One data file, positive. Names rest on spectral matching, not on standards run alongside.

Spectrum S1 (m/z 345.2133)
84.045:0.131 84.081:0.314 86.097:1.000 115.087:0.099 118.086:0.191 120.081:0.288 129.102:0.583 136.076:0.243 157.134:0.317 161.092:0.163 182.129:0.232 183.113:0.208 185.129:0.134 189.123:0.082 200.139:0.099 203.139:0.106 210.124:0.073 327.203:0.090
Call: Likely formula C15H28N4O5 ([M+H]+, ion C15H29N4O5+). Eluted at 2.1 min.
Peak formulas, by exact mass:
  84.045: C4H6NO+
  84.081: C5H10N+
  86.097: C5H12N+
  115.087: C5H11N2O+
  118.086: C5H12NO2+
  120.081: C8H10N+
  129.102: C6H13N2O+
  136.076: C8H10NO+
  157.134: C8H17N2O+
  161.092: C6H13N2O3+
  182.129: C9H16N3O+
  183.113: C9H15N2O2+
  185.129: C9H17N2O2+
  189.123: C8H17N2O3+
  200.139: C9H18N3O2+
  203.139: C9H19N2O3+
  210.124: C10H16N3O2+
  327.203: C15H27N4O4+

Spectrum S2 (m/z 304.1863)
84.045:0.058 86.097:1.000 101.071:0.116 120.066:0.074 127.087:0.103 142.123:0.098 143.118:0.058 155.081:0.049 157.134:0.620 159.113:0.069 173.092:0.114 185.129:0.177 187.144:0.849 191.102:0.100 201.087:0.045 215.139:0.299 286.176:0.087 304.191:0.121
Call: Likely formula C13H25N3O5 ([M+H]+, ion C13H26N3O5+). Likely class: Polypeptides. Eluted at 1.7 min.
Candidates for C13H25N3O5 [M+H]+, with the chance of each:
  0.11 Leu-Ala-Thr, CC(C)CC(N)C(=O)NC(C)C(=O)NC(C(=O)O)C(C)O
  0.89 something else
Peak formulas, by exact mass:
  84.045: C4H6NO+
  86.097: C5H12N+
  101.071: C4H9N2O+
  120.066: C4H10NO3+
  127.087: C6H11N2O+
  142.123: C8H16NO+
  143.118: C7H15N2O+
  155.081: C7H11N2O2+
  157.134: C8H17N2O+
  159.113: C7H15N2O2+
  173.092: C7H13N2O3+
  185.129: C9H17N2O2+
  187.144: C9H19N2O2+
  191.102: C7H15N2O4+
  201.087: C8H13N2O4+
  215.139: C10H19N2O3+
  286.176: C13H24N3O4+

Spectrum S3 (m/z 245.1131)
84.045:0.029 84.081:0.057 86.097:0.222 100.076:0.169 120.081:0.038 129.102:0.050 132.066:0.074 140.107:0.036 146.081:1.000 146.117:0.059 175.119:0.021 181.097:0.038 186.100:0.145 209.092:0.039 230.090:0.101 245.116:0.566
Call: No confident match or formula. Eluted at 1.1 min.

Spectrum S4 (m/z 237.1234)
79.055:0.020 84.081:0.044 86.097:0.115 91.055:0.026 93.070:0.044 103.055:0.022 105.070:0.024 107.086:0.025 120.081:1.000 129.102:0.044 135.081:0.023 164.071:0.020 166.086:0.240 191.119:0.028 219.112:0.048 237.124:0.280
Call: Likely formula C12H16N2O3 ([M+H]+, ion C12H17N2O3+). Likely class: Carboxylic acids and derivatives. Eluted at 2.1 min.
Candidates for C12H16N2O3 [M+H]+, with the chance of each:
  0.14 2-(ethylcarbamoylamino)-3-phenylpropanoic acid, CCNC(=O)NC(Cc1ccccc1)C(=O)O
  0.11 Ala-phe, CC(N)C(=O)NC(Cc1ccccc1)C(=O)O
  0.05 beta-Ala-Phe, NCCC(=O)NC(Cc1ccccc1)C(=O)O
  0.70 something else
Peak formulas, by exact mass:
  84.081: C5H10N+
  86.097: C5H12N+
  93.070: C7H9+
  120.081: C8H10N+
  129.102: C6H13N2O+
  166.086: C9H12NO2+
  219.112: C12H15N2O2+
  237.124: C12H17N2O3+ precursor

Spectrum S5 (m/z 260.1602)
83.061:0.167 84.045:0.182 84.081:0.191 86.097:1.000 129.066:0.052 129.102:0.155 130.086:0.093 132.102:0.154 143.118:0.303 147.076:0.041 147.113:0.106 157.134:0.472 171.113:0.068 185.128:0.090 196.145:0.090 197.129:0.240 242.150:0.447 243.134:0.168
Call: Likely formula C11H21N3O4 ([M+H]+, ion C11H22N3O4+). Likely class: Carboxylic acids and derivatives. Eluted at 1.3 min.
Peak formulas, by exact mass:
  83.061: C4H7N2+
  84.045: C4H6NO+
  84.081: C5H10N+
  86.097: C5H12N+
  129.066: C5H9N2O2+
  129.102: C6H13N2O+
  130.086: C6H12NO2+
  132.102: C6H14NO2+
  143.118: C7H15N2O+
  147.076: C5H11N2O3+
  147.113: C6H15N2O2+
  157.134: C8H17N2O+
  171.113: C8H15N2O2+
  185.128: C9H17N2O2+
  196.145: C10H18N3O+
  197.129: C10H17N2O2+
  242.150: C11H20N3O3+
  243.134: C11H19N2O4+

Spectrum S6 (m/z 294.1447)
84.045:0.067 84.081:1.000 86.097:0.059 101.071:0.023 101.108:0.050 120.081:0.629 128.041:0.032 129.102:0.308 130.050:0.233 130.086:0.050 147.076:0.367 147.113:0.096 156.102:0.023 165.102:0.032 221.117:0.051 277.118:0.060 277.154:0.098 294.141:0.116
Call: C14H19N3O4, [M+H]+: Phe-Gln or an isomer (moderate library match). NC(=O)CCC(NC(=O)C(N)Cc1ccccc1)C(=O)O. Class: Organic acids and derivatives / Carboxylic acids and derivatives. Eluted at 1.3 min.
Peak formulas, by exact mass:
  84.045: C4H6NO+
  84.081: C5H10N+
  86.097: C5H12N+
  101.071: C4H9N2O+
  101.108: C5H13N2+
  120.081: C8H10N+
  129.102: C6H13N2O+
  130.050: C5H8NO3+
  130.086: C6H12NO2+
  147.076: C5H11N2O3+
  147.113: C6H15N2O2+
  165.102: C9H13N2O+
  277.118: C14H17N2O4+

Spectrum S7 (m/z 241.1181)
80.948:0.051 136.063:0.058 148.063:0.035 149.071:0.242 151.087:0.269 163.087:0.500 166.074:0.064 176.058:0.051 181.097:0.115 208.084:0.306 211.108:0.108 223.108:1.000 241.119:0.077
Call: Likely formula C11H16N2O4 ([M+H]+, ion C11H17N2O4+). Eluted at 0.6 min.
Peak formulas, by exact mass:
  149.071: C8H9N2O+
  151.087: C8H11N2O+
  163.087: C9H11N2O+
  181.097: C9H13N2O2+
  208.084: C10H12N2O3+•
  211.108: C10H15N2O3+
  223.108: C11H15N2O3+
  241.119: C11H17N2O4+ precursor

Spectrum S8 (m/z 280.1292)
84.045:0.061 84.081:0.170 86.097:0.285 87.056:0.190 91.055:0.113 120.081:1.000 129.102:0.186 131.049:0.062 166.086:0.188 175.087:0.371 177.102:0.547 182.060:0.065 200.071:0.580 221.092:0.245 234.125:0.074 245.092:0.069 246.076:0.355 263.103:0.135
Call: Neutral formula C13H17N3O4 ([M+H]+); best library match asparaginyl-phenylalanine, SMILES NC(=O)CC(N)C(=O)NC(Cc1ccccc1)C(=O)O. Compound class: Organic acids and derivatives / Carboxylic acids and derivatives. Eluted at 2.4 min.
Peak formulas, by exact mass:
  84.081: C5H10N+
  86.097: C5H12N+
  87.056: C3H7N2O+
  91.055: C7H7+ benzyl/tropylium
  120.081: C8H10N+ phenylalanine immonium
  131.049: C9H7O+
  166.086: C9H12NO2+
  175.087: C10H11N2O+
  177.102: C10H13N2O+
  182.060: C12H8NO+
  200.071: C12H10NO2+
  221.092: C11H13N2O3+
  245.092: C13H13N2O3+
  263.103: C13H15N2O4+

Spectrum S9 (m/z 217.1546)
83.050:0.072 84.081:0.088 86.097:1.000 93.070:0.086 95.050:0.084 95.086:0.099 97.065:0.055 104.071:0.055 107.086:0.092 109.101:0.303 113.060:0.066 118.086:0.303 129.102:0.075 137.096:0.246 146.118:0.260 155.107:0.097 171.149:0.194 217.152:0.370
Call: Likely formula C10H20N2O3 ([M+H]+, ion C10H21N2O3+). Likely class: Carboxylic acids and derivatives. Eluted at 1.3 min.
Peak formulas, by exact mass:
  83.050: C5H7O+
  84.081: C5H10N+
  86.097: C5H12N+
  93.070: C7H9+
  95.050: C6H7O+
  95.086: C7H11+
  97.065: C6H9O+
  104.071: C4H10NO2+
  107.086: C8H11+
  109.101: C8H13+
  113.060: C6H9O2+
  118.086: C5H12NO2+
  129.102: C6H13N2O+
  137.096: C9H13O+
  146.118: C7H16NO2+
  155.107: C9H15O2+
  171.149: C9H19N2O+

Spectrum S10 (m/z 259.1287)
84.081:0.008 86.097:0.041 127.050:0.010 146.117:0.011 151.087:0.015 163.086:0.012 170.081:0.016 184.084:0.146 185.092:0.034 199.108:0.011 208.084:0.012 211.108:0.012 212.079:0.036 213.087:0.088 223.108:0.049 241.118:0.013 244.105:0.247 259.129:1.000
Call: Likely formula C11H18N2O5 ([M+H]+, ion C11H19N2O5+). Eluted at 0.9 min.
Candidates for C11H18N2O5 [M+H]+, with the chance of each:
  0.29 aplysiapalythine C, CN=C1CC(O)(CO)CC(NCC(=O)O)=C1OC
  0.06 COC1=C(NC=C(O)CO)CC(O)(CO)CC1=N (in silico)
  0.65 something else
Peak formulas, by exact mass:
  86.097: C5H12N+
  127.050: C5H7N2O2+
  146.117: C7H16NO2+
  151.087: C8H11N2O+
  163.086: C9H11N2O+
  170.081: C8H12NO3+
  184.084: C8H12N2O3+•
  185.092: C8H13N2O3+
  199.108: C9H15N2O3+
  211.108: C10H15N2O3+
  212.079: C9H12N2O4+•
  213.087: C9H13N2O4+
  223.108: C11H15N2O3+
  241.118: C11H17N2O4+
  244.105: C10H16N2O5+•
  259.129: C11H19N2O5+ precursor

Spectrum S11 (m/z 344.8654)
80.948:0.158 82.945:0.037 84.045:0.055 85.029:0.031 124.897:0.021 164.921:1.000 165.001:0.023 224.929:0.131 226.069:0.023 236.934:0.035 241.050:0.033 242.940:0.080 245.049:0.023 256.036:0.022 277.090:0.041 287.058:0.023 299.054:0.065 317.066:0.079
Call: No confident match or formula. Eluted at 0.6 min.

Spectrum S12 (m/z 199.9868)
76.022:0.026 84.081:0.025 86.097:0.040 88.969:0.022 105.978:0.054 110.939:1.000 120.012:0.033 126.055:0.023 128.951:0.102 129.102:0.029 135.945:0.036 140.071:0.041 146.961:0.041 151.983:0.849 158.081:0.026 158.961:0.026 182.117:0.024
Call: Unassigned. Eluted at 1.6 min.

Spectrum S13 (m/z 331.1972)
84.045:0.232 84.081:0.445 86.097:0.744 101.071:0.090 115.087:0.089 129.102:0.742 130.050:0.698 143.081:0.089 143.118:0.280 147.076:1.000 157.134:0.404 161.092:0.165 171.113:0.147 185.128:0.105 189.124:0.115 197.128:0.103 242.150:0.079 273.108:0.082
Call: Likely formula C14H26N4O5 ([M+H]+, ion C14H27N4O5+). Likely class: Polypeptides. Eluted at 1.1 min.
Peak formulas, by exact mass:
  84.045: C4H6NO+
  84.081: C5H10N+
  86.097: C5H12N+
  101.071: C4H9N2O+
  115.087: C5H11N2O+
  129.102: C6H13N2O+
  130.050: C5H8NO3+
  143.081: C6H11N2O2+
  143.118: C7H15N2O+
  147.076: C5H11N2O3+
  157.134: C8H17N2O+
  161.092: C6H13N2O3+
  171.113: C8H15N2O2+
  185.128: C9H17N2O2+
  189.124: C8H17N2O3+
  197.128: C10H17N2O2+
  242.150: C11H20N3O3+

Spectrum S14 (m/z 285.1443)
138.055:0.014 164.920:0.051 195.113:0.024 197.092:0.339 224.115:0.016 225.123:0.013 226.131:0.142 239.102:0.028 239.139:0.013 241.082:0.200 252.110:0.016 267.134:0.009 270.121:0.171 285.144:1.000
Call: [M+H]+, C13H20N2O5, CC=CNC1=C(OC)C(=NCC(=O)O)CC(O)(CO)C1, Palythene [level 2] Could also be CCC=NC1=C(OC)C(=NCC(=O)O)CC(O)(CO)C1. Compound class: Organic acids and derivatives / Carboxylic acids and derivatives. Eluted at 0.8 min.
Peak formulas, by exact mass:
  138.055: C7H8NO2+
  195.113: C10H15N2O2+
  197.092: C9H13N2O3+
  226.131: C11H18N2O3+•
  239.102: C11H15N2O4+
  241.082: C10H13N2O5+
  267.134: C13H19N2O4+
  270.121: C12H18N2O5+•
  285.144: C13H21N2O5+ precursor

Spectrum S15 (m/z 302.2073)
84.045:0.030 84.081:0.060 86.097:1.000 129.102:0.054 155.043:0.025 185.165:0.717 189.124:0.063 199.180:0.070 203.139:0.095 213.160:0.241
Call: Likely formula C14H27N3O4 ([M+H]+, ion C14H28N3O4+). Likely class: Polypeptides. Eluted at 2.3 min.
Peak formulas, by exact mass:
  84.081: C5H10N+
  86.097: C5H12N+
  129.102: C6H13N2O+
  185.165: C10H21N2O+
  189.124: C8H17N2O3+
  199.180: C11H23N2O+
  203.139: C9H19N2O3+
  213.160: C11H21N2O2+

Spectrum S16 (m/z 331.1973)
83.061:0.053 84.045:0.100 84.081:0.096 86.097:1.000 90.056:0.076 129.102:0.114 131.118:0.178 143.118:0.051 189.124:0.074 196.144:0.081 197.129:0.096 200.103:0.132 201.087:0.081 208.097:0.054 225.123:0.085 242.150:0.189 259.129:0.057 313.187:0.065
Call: Likely formula C14H26N4O5 ([M+H]+, ion C14H27N4O5+). Eluted at 1.9 min.
Candidates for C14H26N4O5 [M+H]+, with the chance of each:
  0.16 Leu-Gln-Ala, CC(C)CC(N)C(=O)NC(CCC(N)=O)C(=O)NC(C)C(=O)O
  0.13 Ile-Gln-Ala, CCC(C)C(N)C(=O)NC(CCC(N)=O)C(=O)NC(C)C(=O)O
  0.71 something else
Peak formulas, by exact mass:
  83.061: C4H7N2+
  84.045: C4H6NO+
  84.081: C5H10N+
  86.097: C5H12N+
  90.056: C3H8NO2+
  129.102: C6H13N2O+
  131.118: C6H15N2O+
  143.118: C7H15N2O+
  189.124: C8H17N2O3+
  196.144: C10H18N3O+
  197.129: C10H17N2O2+
  200.103: C8H14N3O3+
  201.087: C8H13N2O4+
  208.097: C11H14NO3+
  225.123: C11H17N2O3+
  242.150: C11H20N3O3+
  259.129: C11H19N2O5+
  313.187: C14H25N4O4+

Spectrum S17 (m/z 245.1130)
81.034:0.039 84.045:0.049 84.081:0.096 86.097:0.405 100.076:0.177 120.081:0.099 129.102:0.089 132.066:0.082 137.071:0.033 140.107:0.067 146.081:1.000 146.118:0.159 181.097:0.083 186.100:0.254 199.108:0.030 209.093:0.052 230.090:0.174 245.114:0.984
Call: Composition C10H17N2O5+; not identified further. Likely class: Carboxylic acids and derivatives. Eluted at 1.2 min.
Peak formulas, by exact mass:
  84.045: C4H6NO+
  84.081: C5H10N+
  86.097: C5H12N+
  100.076: C5H10NO+
  120.081: C8H10N+
  129.102: C6H13N2O+
  132.066: C5H10NO3+
  140.107: C8H14NO+
  146.081: C6H12NO3+
  146.118: C7H16NO2+
  181.097: C9H13N2O2+
  209.093: C10H13N2O3+
  230.090: C9H14N2O5+•
  245.114: C10H17N2O5+ precursor

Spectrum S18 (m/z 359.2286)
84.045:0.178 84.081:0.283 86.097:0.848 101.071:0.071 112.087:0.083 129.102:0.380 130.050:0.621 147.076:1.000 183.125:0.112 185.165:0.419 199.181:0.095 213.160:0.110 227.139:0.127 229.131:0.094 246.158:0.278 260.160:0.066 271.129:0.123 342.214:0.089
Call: Likely formula C16H30N4O5 ([M+H]+, ion C16H31N4O5+). Likely class: Polypeptides. Eluted at 1.3 min.
Peak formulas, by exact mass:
  84.045: C4H6NO+
  84.081: C5H10N+
  86.097: C5H12N+
  101.071: C4H9N2O+
  112.087: C5H10N3+
  129.102: C6H13N2O+
  130.050: C5H8NO3+
  147.076: C5H11N2O3+
  183.125: C8H15N4O+
  185.165: C10H21N2O+
  199.181: C11H23N2O+
  213.160: C11H21N2O2+
  227.139: C11H19N2O3+
  229.131: C9H17N4O3+
  260.160: C11H22N3O4+
  271.129: C12H19N2O5+

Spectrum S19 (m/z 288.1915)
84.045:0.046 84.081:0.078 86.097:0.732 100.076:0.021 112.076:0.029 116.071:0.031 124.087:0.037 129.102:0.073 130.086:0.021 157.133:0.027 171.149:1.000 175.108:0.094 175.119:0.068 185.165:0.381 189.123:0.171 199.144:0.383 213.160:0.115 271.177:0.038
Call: Likely formula C13H25N3O4 ([M+H]+, ion C13H26N3O4+). Likely class: Polypeptides. Eluted at 1.3 min.
Peak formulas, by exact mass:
  84.045: C4H6NO+
  84.081: C5H10N+
  86.097: C5H12N+
  129.102: C6H13N2O+
  171.149: C9H19N2O+
  175.108: C7H15N2O3+
  185.165: C10H21N2O+
  189.123: C8H17N2O3+
  199.144: C10H19N2O2+
  213.160: C11H21N2O2+

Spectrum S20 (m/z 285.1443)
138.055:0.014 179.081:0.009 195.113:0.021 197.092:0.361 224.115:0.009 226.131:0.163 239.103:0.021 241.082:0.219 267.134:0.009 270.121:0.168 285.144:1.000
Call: Level 2: Palythene | C13H20N2O5 | [M+H]+ | CC=CNC1=C(OC)C(=NCC(=O)O)CC(O)(CO)C1 Alternative with the same formula: CCC=NC1=C(OC)C(=NCC(=O)O)CC(O)(CO)C1. Belongs to Carboxylic acids and derivatives. Eluted at 1.2 min.
Peak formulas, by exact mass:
  138.055: C7H8NO2+
  179.081: C9H11N2O2+
  195.113: C10H15N2O2+
  197.092: C9H13N2O3+
  226.131: C11H18N2O3+•
  239.103: C11H15N2O4+
  241.082: C10H13N2O5+
  267.134: C13H19N2O4+
  270.121: C12H18N2O5+•
  285.144: C13H21N2O5+ precursor

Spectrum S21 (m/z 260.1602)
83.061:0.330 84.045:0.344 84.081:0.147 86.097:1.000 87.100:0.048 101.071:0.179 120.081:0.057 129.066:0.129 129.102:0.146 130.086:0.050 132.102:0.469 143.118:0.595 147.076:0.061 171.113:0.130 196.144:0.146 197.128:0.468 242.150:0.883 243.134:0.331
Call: Likely formula C11H21N3O4 ([M+H]+, ion C11H22N3O4+). Likely class: Carboxylic acids and derivatives. Eluted at 1.9 min.
Candidates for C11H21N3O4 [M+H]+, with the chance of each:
  0.13 Gln-Ile, CCC(C)C(NC(=O)C(N)CCC(N)=O)C(=O)O
  0.04 Gln-Leu, CC(C)CC(NC(=O)C(N)CCC(N)=O)C(=O)O
  0.83 something else
Peak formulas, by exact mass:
  83.061: C4H7N2+
  84.045: C4H6NO+
  84.081: C5H10N+
  86.097: C5H12N+
  101.071: C4H9N2O+
  120.081: C8H10N+
  129.066: C5H9N2O2+
  129.102: C6H13N2O+
  130.086: C6H12NO2+
  132.102: C6H14NO2+
  143.118: C7H15N2O+
  147.076: C5H11N2O3+
  171.113: C8H15N2O2+
  196.144: C10H18N3O+
  197.128: C10H17N2O2+
  242.150: C11H20N3O3+
  243.134: C11H19N2O4+

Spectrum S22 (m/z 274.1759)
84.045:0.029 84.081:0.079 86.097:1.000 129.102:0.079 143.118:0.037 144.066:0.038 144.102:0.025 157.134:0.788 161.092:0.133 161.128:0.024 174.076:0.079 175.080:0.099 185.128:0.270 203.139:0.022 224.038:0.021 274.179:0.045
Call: Likely formula C12H23N3O4 ([M+H]+, ion C12H24N3O4+). Likely class: Polypeptides. Eluted at 1.5 min.
Candidates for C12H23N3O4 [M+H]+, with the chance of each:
  0.16 Leu-Ala-Ala, CC(C)CC(N)C(=O)NC(C)C(=O)NC(C)C(=O)O
  0.15 Ile-Ala-Ala, CCC(C)C(N)C(=O)NC(C)C(=O)NC(C)C(=O)O
  0.69 something else
Peak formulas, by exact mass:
  84.081: C5H10N+
  86.097: C5H12N+
  129.102: C6H13N2O+
  157.134: C8H17N2O+
  161.092: C6H13N2O3+
  174.076: C7H12NO4+
  185.128: C9H17N2O2+
  274.179: C12H24N3O4+ precursor

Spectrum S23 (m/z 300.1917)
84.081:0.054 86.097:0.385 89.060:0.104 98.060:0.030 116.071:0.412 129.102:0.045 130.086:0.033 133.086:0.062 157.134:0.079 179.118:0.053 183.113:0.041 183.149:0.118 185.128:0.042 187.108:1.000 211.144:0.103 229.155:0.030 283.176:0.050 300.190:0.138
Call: Likely formula C14H25N3O4 ([M+H]+, ion C14H26N3O4+). Eluted at 2.2 min.
Peak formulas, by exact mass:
  84.081: C5H10N+
  86.097: C5H12N+
  116.071: C5H10NO2+
  129.102: C6H13N2O+
  157.134: C8H17N2O+
  179.118: C10H15N2O+
  183.113: C9H15N2O2+
  183.149: C10H19N2O+
  185.128: C9H17N2O2+
  187.108: C8H15N2O3+
  211.144: C11H19N2O2+
  300.190: C14H26N3O4+ precursor

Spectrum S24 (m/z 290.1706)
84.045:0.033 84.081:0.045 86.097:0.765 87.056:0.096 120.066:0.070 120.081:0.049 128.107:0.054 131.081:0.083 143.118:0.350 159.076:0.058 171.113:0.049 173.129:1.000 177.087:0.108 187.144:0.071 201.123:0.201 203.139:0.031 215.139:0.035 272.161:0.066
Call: Likely formula C12H23N3O5 ([M+H]+, ion C12H24N3O5+). Likely class: Carboxylic acids and derivatives. Eluted at 1.7 min.
Candidates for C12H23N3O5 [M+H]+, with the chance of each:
  0.08 Leu-Ser-Ala, CC(C)CC(N)C(=O)NC(CO)C(=O)NC(C)C(=O)O
  0.07 Ser-Leu-Ala, CC(C)CC(NC(=O)C(N)CO)C(=O)NC(C)C(=O)O
  0.06 Gly-Leu-Thr, CC(C)CC(NC(=O)CN)C(=O)NC(C(=O)O)C(C)O
  0.79 something else
Peak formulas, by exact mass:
  84.081: C5H10N+
  86.097: C5H12N+
  87.056: C3H7N2O+
  120.066: C4H10NO3+
  120.081: C8H10N+
  128.107: C7H14NO+
  143.118: C7H15N2O+
  159.076: C6H11N2O3+
  171.113: C8H15N2O2+
  173.129: C8H17N2O2+
  177.087: C6H13N2O4+
  187.144: C9H19N2O2+
  201.123: C9H17N2O3+
  272.161: C12H22N3O4+

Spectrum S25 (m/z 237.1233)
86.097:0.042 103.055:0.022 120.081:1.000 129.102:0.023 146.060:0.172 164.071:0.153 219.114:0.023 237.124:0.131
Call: Likely formula C12H16N2O3 ([M+H]+, ion C12H17N2O3+). Likely class: Carboxylic acids and derivatives. Eluted at 1.7 min.
Candidates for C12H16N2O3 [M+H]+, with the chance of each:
  0.14 2-(ethylcarbamoylamino)-3-phenylpropanoic acid, CCNC(=O)NC(Cc1ccccc1)C(=O)O
  0.11 Ala-phe, CC(N)C(=O)NC(Cc1ccccc1)C(=O)O
  0.05 beta-Ala-Phe, NCCC(=O)NC(Cc1ccccc1)C(=O)O
  0.70 something else
Peak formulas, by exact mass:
  86.097: C5H12N+
  120.081: C8H10N+
  146.060: C9H8NO+
  164.071: C9H10NO2+
  237.124: C12H17N2O3+ precursor

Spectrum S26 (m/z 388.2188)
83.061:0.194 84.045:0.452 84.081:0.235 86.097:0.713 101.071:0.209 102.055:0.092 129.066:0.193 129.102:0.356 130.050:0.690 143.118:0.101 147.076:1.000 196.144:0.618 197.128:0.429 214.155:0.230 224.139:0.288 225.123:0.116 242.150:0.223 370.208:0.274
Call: Likely formula C16H29N5O6 ([M+H]+, ion C16H30N5O6+). Likely class: Polypeptides. Eluted at 1.1 min.
Candidates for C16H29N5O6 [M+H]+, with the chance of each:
  0.43 Gln-Leu-Gln, CC(C)CC(NC(=O)C(N)CCC(N)=O)C(=O)NC(CCC(N)=O)C(=O)O
  0.06 Gln-Ile-Gln, CCC(C)C(NC(=O)C(N)CCC(N)=O)C(=O)NC(CCC(N)=O)C(=O)O
  0.51 something else
Peak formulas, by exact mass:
  83.061: C4H7N2+
  84.045: C4H6NO+
  84.081: C5H10N+
  86.097: C5H12N+
  101.071: C4H9N2O+
  102.055: C4H8NO2+
  129.066: C5H9N2O2+
  129.102: C6H13N2O+
  130.050: C5H8NO3+
  143.118: C7H15N2O+
  147.076: C5H11N2O3+
  196.144: C10H18N3O+
  197.128: C10H17N2O2+
  214.155: C10H20N3O2+
  224.139: C11H18N3O2+
  225.123: C11H17N2O3+
  242.150: C11H20N3O3+
  370.208: C16H28N5O5+

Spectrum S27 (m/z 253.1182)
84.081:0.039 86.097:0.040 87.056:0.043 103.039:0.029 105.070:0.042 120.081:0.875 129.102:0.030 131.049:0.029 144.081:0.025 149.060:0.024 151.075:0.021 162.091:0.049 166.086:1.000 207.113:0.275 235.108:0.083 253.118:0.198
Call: C12H16N2O4, [M+H]+: Ser-phe or an isomer (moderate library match). NC(CO)C(=O)NC(Cc1ccccc1)C(=O)O. Belongs to Carboxylic acids and derivatives. Eluted at 2.3 min.
Peak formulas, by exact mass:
  84.081: C5H10N+
  86.097: C5H12N+
  87.056: C3H7N2O+
  105.070: C8H9+
  120.081: C8H10N+
  129.102: C6H13N2O+
  131.049: C9H7O+
  144.081: C10H10N+
  149.060: C9H9O2+
  162.091: C10H12NO+
  166.086: C9H12NO2+
  207.113: C11H15N2O2+
  235.108: C12H15N2O3+
  253.118: C12H17N2O4+ precursor

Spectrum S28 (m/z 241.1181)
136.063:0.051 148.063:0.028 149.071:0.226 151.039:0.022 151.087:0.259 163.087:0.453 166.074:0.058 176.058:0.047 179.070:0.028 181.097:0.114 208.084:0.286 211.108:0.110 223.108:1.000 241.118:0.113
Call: Composition C11H17N2O4+; not identified further. Likely class: Benzene and substituted derivatives. Eluted at 1.5 min.
Peak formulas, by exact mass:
  149.071: C8H9N2O+
  151.087: C8H11N2O+
  163.087: C9H11N2O+
  181.097: C9H13N2O2+
  208.084: C10H12N2O3+•
  211.108: C10H15N2O3+
  223.108: C11H15N2O3+
  241.118: C11H17N2O4+ precursor

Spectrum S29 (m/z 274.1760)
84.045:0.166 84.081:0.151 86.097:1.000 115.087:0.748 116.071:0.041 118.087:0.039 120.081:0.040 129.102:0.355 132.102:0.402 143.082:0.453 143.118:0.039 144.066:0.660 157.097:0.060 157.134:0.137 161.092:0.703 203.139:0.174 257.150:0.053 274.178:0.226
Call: Likely formula C12H23N3O4 ([M+H]+, ion C12H24N3O4+). Eluted at 2.3 min.
Peak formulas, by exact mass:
  84.045: C4H6NO+
  84.081: C5H10N+
  86.097: C5H12N+
  115.087: C5H11N2O+
  116.071: C5H10NO2+
  129.102: C6H13N2O+
  132.102: C6H14NO2+
  143.082: C6H11N2O2+
  144.066: C6H10NO3+
  157.097: C7H13N2O2+
  157.134: C8H17N2O+
  161.092: C6H13N2O3+
  203.139: C9H19N2O3+
  257.150: C12H21N2O4+
  274.178: C12H24N3O4+ precursor

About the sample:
Source given for the study: environmental samples
MS platform: Q Exactive
Study design: Seawater dissolved organic matter from a California red tide event was profiled by LC-MS/MS in positive mode. Samples were acquired with standard data-dependent acquisition and with IODA-guided acquisition, across several sample types and sites with triplicate injections.
Run details: method: IODA acquisition, positive mode; material: seawater dissolved organic matter
Title: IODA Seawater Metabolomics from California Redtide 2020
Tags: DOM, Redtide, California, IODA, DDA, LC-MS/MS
